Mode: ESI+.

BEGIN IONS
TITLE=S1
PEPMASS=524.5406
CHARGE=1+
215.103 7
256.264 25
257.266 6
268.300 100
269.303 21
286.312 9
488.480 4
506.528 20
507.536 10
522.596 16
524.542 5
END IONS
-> C34H70NO2+; most likely C34H69NO2 as [M+H]+. No structure assigned. Confidence 0.99. Retention time: 733 s.
Fragment ions: 256.264 = C16H34NO+ | 268.300 = C18H38N+ | 286.312 = C18H40NO+ | 524.542 = C34H70NO2+ (precursor)
Candidates for C34H69NO2 [M+H]+, with the chance of each: 0.30 N-[(2S,3R)-3-hydroxyoctadecan-2-yl]hexadecanamide, CCCCCCCCCCCCCCCC(=O)NC(C)C(O)CCCCCCCCCCCCCCC | 0.70 not listed

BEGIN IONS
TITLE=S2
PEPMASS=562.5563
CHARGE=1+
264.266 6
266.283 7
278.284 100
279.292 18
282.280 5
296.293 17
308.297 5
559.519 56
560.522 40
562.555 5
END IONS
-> C37H72NO2+; most likely C37H73NO3 as [M+H-H2O]+. No structure assigned. Confidence 0.95. Retention time: 743 s.
Fragment ions: 278.284 = C19H36N+ | 282.280 = C18H36NO+ | 308.297 = C20H38NO+ | 562.555 = C37H72NO2+ (precursor)

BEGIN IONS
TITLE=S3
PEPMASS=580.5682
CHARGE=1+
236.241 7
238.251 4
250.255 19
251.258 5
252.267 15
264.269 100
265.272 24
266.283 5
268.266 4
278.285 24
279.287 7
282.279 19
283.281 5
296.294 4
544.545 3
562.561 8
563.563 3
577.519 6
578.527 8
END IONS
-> ceramide; Cer 18:1;O2/19:0; C37H73NO3; [M+H]+. Double-bond positions are not determined. Retention time: 751 s.
Fragment ions: 250.255 = C17H32N+ | 264.269 = C18H34N+ | 278.285 = C19H36N+ | 282.279 = C18H36NO+ | 296.294 = C19H38NO+

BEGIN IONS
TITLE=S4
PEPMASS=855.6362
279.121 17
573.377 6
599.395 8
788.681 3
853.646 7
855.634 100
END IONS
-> Unknown. Retention time: 770 s.

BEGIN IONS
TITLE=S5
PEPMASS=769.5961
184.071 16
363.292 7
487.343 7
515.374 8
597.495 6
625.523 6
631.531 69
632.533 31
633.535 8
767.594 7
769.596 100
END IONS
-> Unassigned. Retention time: 778 s.

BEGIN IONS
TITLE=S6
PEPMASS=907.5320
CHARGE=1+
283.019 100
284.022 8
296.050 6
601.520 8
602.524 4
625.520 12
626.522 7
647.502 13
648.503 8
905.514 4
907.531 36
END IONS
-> [M+Na]+ of PI 38:5, C47H81O13P. Confidence 0.91. Retention time: 788 s.
Fragment ions: 283.019 = C6H13NaO9P+ | 907.531 = C47H81NaO13P+ (precursor)

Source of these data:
Source given for the study: food metagenome
MS platform: maXis
Preparation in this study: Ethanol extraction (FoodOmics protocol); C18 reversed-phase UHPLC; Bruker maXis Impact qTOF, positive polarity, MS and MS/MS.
Material: beef
Method: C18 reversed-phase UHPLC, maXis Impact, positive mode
Extract: ethanol
Title: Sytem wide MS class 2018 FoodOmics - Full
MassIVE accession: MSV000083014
